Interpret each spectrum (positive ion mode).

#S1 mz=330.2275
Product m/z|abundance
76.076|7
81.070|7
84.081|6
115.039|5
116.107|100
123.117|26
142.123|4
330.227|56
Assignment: Ion C17H32NO5+, likely [M+H]+ of C17H31NO5; structure open. Likely class: Fatty Acyls. It comes off at 2.0 min.
Chance of each structure for C17H31NO5 [M+H]+: COCCN1C(C)(C)CC(OC(=O)CCCC(=O)O)CC1(C)C (in silico), p=9%; COCCN1C(C)(C)CC(OC(=O)CCC(=O)OC)CC1(C)C (in silico), p=6%; something else, p=85%
Peaks: 76.076: C3H10NO+; 81.070: C6H9+; 84.081: C5H10N+; 115.039: C5H7O3+; 116.107: C6H14NO+; 123.117: C9H15+; 142.123: C8H16NO+; 330.227: C17H32NO5+ (precursor)

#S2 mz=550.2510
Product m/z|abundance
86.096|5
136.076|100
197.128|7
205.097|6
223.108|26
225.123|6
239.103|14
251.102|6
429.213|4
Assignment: Ion C25H36N5O9+, likely [M+H]+ of C25H35N5O9; structure open. It comes off at 2.1 min.
Chance of each structure for C25H35N5O9 [M+H]+: CC(C)CC(NC(=O)C1CCC(=O)N1)C(=O)NC(CO)C(=O)NC(Cc1ccc(O)cc1)C(=O)NCC(=O)O (in silico), p=12%; CCC(C)C(NC(=O)C1CCC(=O)N1)C(=O)NC(CO)C(=O)NC(Cc1ccc(O)cc1)C(=O)NCC(=O)O (in silico), p=4%; something else, p=84%
Peaks: 86.096: C5H12N+; 136.076: C8H10NO+; 197.128: C10H17N2O2+; 205.097: C11H13N2O2+; 223.108: C11H15N2O3+; 225.123: C11H17N2O3+; 239.103: C11H15N2O4+; 251.102: C12H15N2O4+

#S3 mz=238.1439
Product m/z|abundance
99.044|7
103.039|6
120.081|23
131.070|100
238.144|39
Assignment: Ion C13H20NO3+, likely [M+H]+ of C13H19NO3; structure open. It comes off at 2.2 min.
Chance of each structure for C13H19NO3 [M+H]+: COC(=O)C(C)(O)CCN(C)c1ccccc1 (in silico), p=20%; something else, p=80%
Peaks: 99.044: C5H7O2+; 103.039: C4H7O3+; 120.081: C8H10N+; 131.070: C6H11O3+; 238.144: C13H20NO3+ (precursor)

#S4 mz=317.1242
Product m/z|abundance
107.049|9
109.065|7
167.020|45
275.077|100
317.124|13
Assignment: Ion C15H17N4O4+, likely [M+H]+ of C15H16N4O4; structure open. It comes off at 2.2 min.
Peaks: 107.049: C7H7O+; 109.065: C7H9O+; 167.020: C5H3N4O3+; 275.077: C12H11N4O4+ loss of C3H6; 317.124: C15H17N4O4+ (precursor)

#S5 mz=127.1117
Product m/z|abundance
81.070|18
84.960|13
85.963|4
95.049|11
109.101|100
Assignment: Ion formula C8H15O+; adduct and structure open. It comes off at 2.2 min.
Peaks: 81.070: C6H9+ loss of C2H6O; 109.101: C8H13+ loss of H2O

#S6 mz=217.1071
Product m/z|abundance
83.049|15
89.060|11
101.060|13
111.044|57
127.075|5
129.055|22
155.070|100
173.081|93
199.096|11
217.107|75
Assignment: Ion formula C10H17O5+; adduct and structure open. It comes off at 2.2 min.
Peaks: 83.049: C5H7O+; 89.060: C4H9O2+; 101.060: C5H9O2+; 111.044: C6H7O2+; 127.075: C7H11O2+ loss of C3H6O3; 129.055: C6H9O3+ loss of C4H8O2; 155.070: C8H11O3+ loss of C2H6O2; 173.081: C8H13O4+ loss of C2H4O; 199.096: C10H15O4+ loss of H2O; 217.107: C10H17O5+ (precursor)

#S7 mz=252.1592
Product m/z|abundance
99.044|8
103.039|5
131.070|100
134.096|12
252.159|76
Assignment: Ion C14H22NO3+, likely [M+H]+ of C14H21NO3; structure open. It comes off at 2.2 min.
Peaks: 99.044: C5H7O2+; 103.039: C4H7O3+; 131.070: C6H11O3+; 134.096: C9H12N+; 252.159: C14H22NO3+ (precursor)

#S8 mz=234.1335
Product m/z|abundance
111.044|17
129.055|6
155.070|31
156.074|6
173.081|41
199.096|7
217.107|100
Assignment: Ion formula C10H20NO5+; adduct and structure open. It comes off at 2.2 min.
Peaks: 111.044: C6H7O2+; 129.055: C6H9O3+; 155.070: C8H11O3+ loss of C2H9NO2; 173.081: C8H13O4+ loss of C2H7NO; 199.096: C10H15O4+ loss of H2O + NH3; 217.107: C10H17O5+ loss of NH3

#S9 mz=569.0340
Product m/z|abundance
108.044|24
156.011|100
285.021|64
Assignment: Ion formula C20H19Cl2N8O4S2+; adduct and structure open. Likely class: Benzene and substituted derivatives. It comes off at 2.3 min.
Peaks: 108.044: C6H6NO+

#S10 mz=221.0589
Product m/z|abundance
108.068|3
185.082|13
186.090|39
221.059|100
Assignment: Ion C10H10ClN4+, likely [M+H]+ of C10H9ClN4; structure open. It comes off at 2.3 min.
Chance of each structure for C10H9ClN4 [M+H]+: 4-N-(6-chloropyridazin-3-yl)benzene-1,4-diamine, Nc1ccc(Nc2ccc(Cl)nn2)cc1, p=23%; 4-N-(5-chloropyrimidin-2-yl)benzene-1,4-diamine, Nc1ccc(Nc2ncc(Cl)cn2)cc1, p=4%; Nc1ccc(Nc2nccc(Cl)n2)cc1 (in silico), p=3%; something else, p=70%
Peaks: 185.082: C10H9N4+ loss of HCl; 186.090: C10H10N4+•; 221.059: C10H10ClN4+ (precursor)

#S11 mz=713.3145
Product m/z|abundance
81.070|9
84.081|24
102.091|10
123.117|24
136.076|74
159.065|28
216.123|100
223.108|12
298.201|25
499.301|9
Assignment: Ion C34H45N6O11+, likely [M+H]+ of C34H44N6O11; structure open. It comes off at 2.4 min.
Chance of each structure for C34H44N6O11 [M+H]+: CC(C)CC(NC(=O)C1CCC(=O)N1)C(=O)NC(CO)C(=O)NC(Cc1ccc(O)cc1)C(=O)NCC(=O)NC(Cc1ccc(O)cc1)C(=O)O (in silico), p=14%; CCC(C)C(NC(=O)C1CCC(=O)N1)C(=O)NC(CO)C(=O)NC(Cc1ccc(O)cc1)C(=O)NCC(=O)NC(Cc1ccc(O)cc1)C(=O)O (in silico), p=4%; something else, p=82%
Peaks: 81.070: C6H9+; 84.081: C5H10N+; 102.091: C5H12NO+; 123.117: C9H15+; 136.076: C8H10NO+; 159.065: C7H11O4+; 216.123: C10H18NO4+; 223.108: C11H15N2O3+; 298.201: C16H28NO4+

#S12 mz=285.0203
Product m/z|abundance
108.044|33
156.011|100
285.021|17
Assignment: Level 2: Sulfachloropyridazine | C10H9ClN4O2S | [M+H]+ | Nc1ccc(S(=O)(=O)Nc2ccc(Cl)nn2)cc1 A positional isomer or stereoisomer could give the same spectrum. It comes off at 2.4 min.
Peaks: 108.044: C6H6NO+; 156.011: C6H6NO2S+; 285.021: C10H10ClN4O2S+ (precursor)

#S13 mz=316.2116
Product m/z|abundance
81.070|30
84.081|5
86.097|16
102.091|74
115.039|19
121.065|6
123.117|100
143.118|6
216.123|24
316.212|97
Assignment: Ion formula C16H30NO5+; adduct and structure open. It comes off at 2.5 min.
Chance of each structure for C16H29NO5 [M+H]+: COC(=O)CCC(=O)OCCN1C(C)(C)CC(O)CC1(C)C, p=14%; CC1(C)CC(OC(=O)CCCC(=O)O)CC(C)(C)N1CCO (in silico), p=6%; C=C(CC(=O)OC)OOCCN1C(C)(C)CC(O)CC1(C)C, p=4%; something else, p=76%
Peaks: 81.070: C6H9+; 84.081: C5H10N+; 86.097: C5H12N+; 102.091: C5H12NO+; 115.039: C5H7O3+; 121.065: C8H9O+; 123.117: C9H15+; 216.123: C10H18NO4+; 316.212: C16H30NO5+ (precursor)

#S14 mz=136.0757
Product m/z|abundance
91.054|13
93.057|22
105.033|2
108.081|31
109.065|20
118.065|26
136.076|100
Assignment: Ion formula C8H10NO+; adduct and structure open. It comes off at 2.5 min.
Peaks: 91.054: C7H7+ loss of CH3NO; 93.057: C6H7N+•; 105.033: C7H5O+ loss of CH5N; 108.081: C7H10N+ loss of CO; 109.065: C7H9O+ loss of HCN; 118.065: C8H8N+ loss of H2O; 136.076: C8H10NO+ (precursor)

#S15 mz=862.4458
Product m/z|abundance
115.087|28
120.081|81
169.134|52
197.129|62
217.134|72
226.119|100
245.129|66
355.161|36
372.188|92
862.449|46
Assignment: Ion C43H60N9O10+, likely [M+H]+ of C43H59N9O10; structure open. It comes off at 2.5 min.
Chance of each structure for C43H59N9O10 [M+H]+: CC(C)C(N)C(=O)N1CCCC1C(=O)NC(Cc1ccccc1)C(=O)NC(Cc1ccccc1)C(=O)N1CCCC1C(=O)NC(CCC(N)=O)C(=O)NC(CCC(N)=O)C(=O)O (in silico), p=21%; something else, p=79%
Peaks: 115.087: C5H11N2O+; 120.081: C8H10N+; 169.134: C9H17N2O+; 197.129: C10H17N2O2+; 217.134: C13H17N2O+; 226.119: C10H16N3O3+; 245.129: C14H17N2O2+; 862.449: C43H60N9O10+ (precursor)

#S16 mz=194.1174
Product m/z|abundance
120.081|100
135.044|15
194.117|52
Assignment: Ion C11H16NO2+, likely [M+H]+ of C11H15NO2; structure open. It comes off at 2.5 min.
Chance of each structure for C11H15NO2 [M+H]+: Ethyl L-phenylalanate, CCOC(=O)C(N)Cc1ccccc1, p=9%; COCCc1ccc(NC(C)=O)cc1 (in silico), p=5%; something else, p=86%
Peaks: 120.081: C8H10N+ loss of C3H6O2; 135.044: C8H7O2+ loss of C3H9N; 194.117: C11H16NO2+ (precursor)

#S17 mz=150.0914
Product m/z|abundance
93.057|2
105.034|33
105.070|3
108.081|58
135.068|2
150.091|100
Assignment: Ion formula C9H12NO+; adduct and structure open. It comes off at 2.6 min.
Peaks: 105.034: C7H5O+ loss of C2H7N; 105.070: C8H9+ loss of CH3NO; 108.081: C7H10N+ loss of C2H2O; 150.091: C9H12NO+ (precursor)

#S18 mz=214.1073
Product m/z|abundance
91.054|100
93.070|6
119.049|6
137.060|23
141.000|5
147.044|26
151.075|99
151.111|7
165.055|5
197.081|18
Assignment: Ion formula C10H16NO4+; adduct and structure open. It comes off at 2.6 min.
Peaks: 91.054: C7H7+; 93.070: C7H9+; 119.049: C8H7O+ loss of C2H9NO3; 137.060: C8H9O2+ loss of C2H7NO2; 147.044: C9H7O2+ loss of CH9NO2; 151.075: C9H11O2+ loss of CH5NO2; 165.055: C9H9O3+ loss of CH7NO; 197.081: C10H13O4+ loss of NH3

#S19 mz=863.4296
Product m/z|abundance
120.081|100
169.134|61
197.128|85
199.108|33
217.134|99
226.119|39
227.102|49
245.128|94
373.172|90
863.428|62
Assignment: Ion C43H59N8O11+, likely [M+H]+ of C43H58N8O11; structure open. It comes off at 2.6 min.
Peaks: 120.081: C8H10N+; 169.134: C9H17N2O+; 197.128: C10H17N2O2+; 199.108: C9H15N2O3+; 217.134: C13H17N2O+; 226.119: C10H16N3O3+; 227.102: C10H15N2O4+; 245.128: C14H17N2O2+; 863.428: C43H59N8O11+ (precursor)

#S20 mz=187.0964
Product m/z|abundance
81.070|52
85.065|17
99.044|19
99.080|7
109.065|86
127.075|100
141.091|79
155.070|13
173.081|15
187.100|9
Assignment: Ion C9H15O4+, likely [M+H]+ of C9H14O4; structure open. It comes off at 2.6 min.
Peaks: 81.070: C6H9+; 85.065: C5H9O+; 99.044: C5H7O2+ loss of C4H8O2; 99.080: C6H11O+ loss of C3H4O3; 109.065: C7H9O+ loss of C2H6O3; 127.075: C7H11O2+ loss of C2H4O2; 141.091: C8H13O2+ loss of CH2O2; 155.070: C8H11O3+ loss of CH4O; 173.081: C8H13O4+ loss of CH2

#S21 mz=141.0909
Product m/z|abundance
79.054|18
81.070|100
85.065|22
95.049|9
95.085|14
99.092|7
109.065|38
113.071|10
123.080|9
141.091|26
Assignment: Ion formula C8H13O2+; adduct and structure open. It comes off at 2.6 min.
Peaks: 79.054: C6H7+ loss of C2H6O2; 81.070: C6H9+ loss of C2H4O2; 85.065: C5H9O+ loss of C3H4O; 95.049: C6H7O+ loss of C2H6O; 95.085: C7H11+ loss of CH2O2; 109.065: C7H9O+ loss of CH4O; 123.080: C8H11O+ loss of H2O; 141.091: C8H13O2+ (precursor)

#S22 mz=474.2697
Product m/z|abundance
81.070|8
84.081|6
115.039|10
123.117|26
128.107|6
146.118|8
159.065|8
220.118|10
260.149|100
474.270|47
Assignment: Ion C23H40NO9+, likely [M+H]+ of C23H39NO9; structure open. It comes off at 2.7 min.
Chance of each structure for C23H39NO9 [M+H]+: COC(=O)CCC(=O)OCCOCCN1C(C)(C)CC(OC(=O)CCC(=O)OC)CC1(C)C (in silico), p=22%; something else, p=78%
Peaks: 81.070: C6H9+; 84.081: C5H10N+; 115.039: C5H7O3+; 123.117: C9H15+; 128.107: C7H14NO+; 146.118: C7H16NO2+; 159.065: C7H11O4+; 220.118: C9H18NO5+; 260.149: C12H22NO5+; 474.270: C23H40NO9+ (precursor)

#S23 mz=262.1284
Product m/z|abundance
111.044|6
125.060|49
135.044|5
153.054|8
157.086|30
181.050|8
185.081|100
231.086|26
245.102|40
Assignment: Ion formula C11H20NO6+; adduct and structure open. It comes off at 2.7 min.
Peaks: 111.044: C6H7O2+; 125.060: C7H9O2+; 135.044: C8H7O2+; 153.054: C8H9O3+; 157.086: C8H13O3+; 181.050: C9H9O4+ loss of C2H11NO2; 185.081: C9H13O4+ loss of C2H7NO2; 231.086: C10H15O6+ loss of CH5N; 245.102: C11H17O6+ loss of NH3

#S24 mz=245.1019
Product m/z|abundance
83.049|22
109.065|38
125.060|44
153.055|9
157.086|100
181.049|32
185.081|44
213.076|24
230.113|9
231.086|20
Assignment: Ion C11H17O6+, likely [M+H]+ of C11H16O6; structure open. It comes off at 2.8 min.
Peaks: 83.049: C5H7O+; 109.065: C7H9O+; 125.060: C7H9O2+; 153.055: C8H9O3+ loss of C3H8O3; 157.086: C8H13O3+ loss of C3H4O3; 181.049: C9H9O4+ loss of C2H8O2; 185.081: C9H13O4+ loss of C2H4O2; 213.076: C10H13O5+ loss of CH4O; 231.086: C10H15O6+ loss of CH2

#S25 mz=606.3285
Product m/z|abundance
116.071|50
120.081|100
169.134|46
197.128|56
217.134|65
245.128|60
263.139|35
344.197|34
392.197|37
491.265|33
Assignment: Ion C33H44N5O6+, likely [M+H]+ of C33H43N5O6; structure open. It comes off at 2.9 min.
Chance of each structure for C33H43N5O6 [M+H]+: CC(C)C(N)C(=O)N1CCCC1C(=O)NC(Cc1ccccc1)C(=O)NC(Cc1ccccc1)C(=O)N1CCCC1C(=O)O (in silico), p=22%; something else, p=78%
Peaks: 116.071: C5H10NO2+; 120.081: C8H10N+; 169.134: C9H17N2O+; 197.128: C10H17N2O2+; 217.134: C13H17N2O+; 245.128: C14H17N2O2+; 263.139: C14H19N2O3+; 344.197: C19H26N3O3+; 392.197: C23H26N3O3+; 491.265: C28H35N4O4+

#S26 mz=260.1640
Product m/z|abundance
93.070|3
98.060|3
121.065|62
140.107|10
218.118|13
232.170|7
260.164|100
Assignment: Ion formula C16H22NO2+; adduct and structure open. It comes off at 2.9 min.
Peaks: 93.070: C7H9+; 98.060: C5H8NO+; 121.065: C8H9O+; 140.107: C8H14NO+; 218.118: C13H16NO2+ loss of C3H6; 232.170: C15H22NO+ loss of CO; 260.164: C16H22NO2+ (precursor)

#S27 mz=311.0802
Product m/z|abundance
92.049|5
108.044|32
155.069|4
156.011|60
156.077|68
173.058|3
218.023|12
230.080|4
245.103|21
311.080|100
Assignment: Sulfadimethoxine, C12H14N4O4S, [M+H]+, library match (level 2). SMILES COc1nc(NS(=O)(=O)c2ccc(N)cc2)cc(OC)n1 No standard was run, so an isomer is possible. It comes off at 2.9 min.
Peaks: 92.049: C6H6N+; 108.044: C6H6NO+; 156.011: C6H6NO2S+; 156.077: C6H10N3O2+; 218.023: C6H8N3O4S+ loss of C6H7N; 245.103: C12H13N4O2+ loss of H2O2S; 311.080: C12H15N4O4S+ (precursor)

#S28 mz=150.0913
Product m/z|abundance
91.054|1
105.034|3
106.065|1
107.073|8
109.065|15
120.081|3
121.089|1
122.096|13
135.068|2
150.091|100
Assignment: Ion formula C9H12NO+; adduct and structure open. It comes off at 3.0 min.
Peaks: 91.054: C7H7+ loss of C2H5NO; 105.034: C7H5O+ loss of C2H7N; 106.065: C7H8N+ loss of C2H4O; 107.073: C7H9N+•; 109.065: C7H9O+ loss of C2H3N; 120.081: C8H10N+ loss of CH2O; 122.096: C8H12N+ loss of CO; 135.068: C8H9NO+•; 150.091: C9H12NO+ (precursor)

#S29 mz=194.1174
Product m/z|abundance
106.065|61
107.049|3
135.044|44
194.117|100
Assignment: Ion C11H16NO2+, likely [M+H]+ of C11H15NO2; structure open. It comes off at 3.1 min.
Chance of each structure for C11H15NO2 [M+H]+: 2-phenyl-2-(propylamino)acetic acid, CCCNC(C(=O)O)c1ccccc1, p=42%; something else, p=58%
Peaks: 106.065: C7H8N+ loss of C4H8O2; 107.049: C7H7O+ loss of C4H9NO; 135.044: C8H7O2+ loss of C3H9N; 194.117: C11H16NO2+ (precursor)

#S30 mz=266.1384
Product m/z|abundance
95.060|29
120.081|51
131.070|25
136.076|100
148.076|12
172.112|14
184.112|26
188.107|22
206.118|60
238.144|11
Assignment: Ion formula C14H20NO4+; adduct and structure open. It comes off at 3.1 min.
Peaks: 120.081: C8H10N+; 131.070: C6H11O3+; 136.076: C8H10NO+; 148.076: C9H10NO+; 172.112: C12H14N+ loss of C2H6O4; 184.112: C13H14N+ loss of CH6O4; 188.107: C12H14NO+ loss of C2H6O3; 206.118: C12H16NO2+ loss of C2H4O2; 238.144: C13H20NO3+ loss of CO

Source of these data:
Species: Homo sapiens
Acquired on: Q Exactive
Study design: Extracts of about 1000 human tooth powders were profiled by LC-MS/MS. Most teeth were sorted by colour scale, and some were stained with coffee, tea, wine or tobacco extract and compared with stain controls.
Clinical group: no disease reported
Method: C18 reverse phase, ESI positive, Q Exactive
Material: tooth powder
Extract: methanol-water (1:1)
Study: phase2 1000 teeth
Keywords: Teeth, Stains
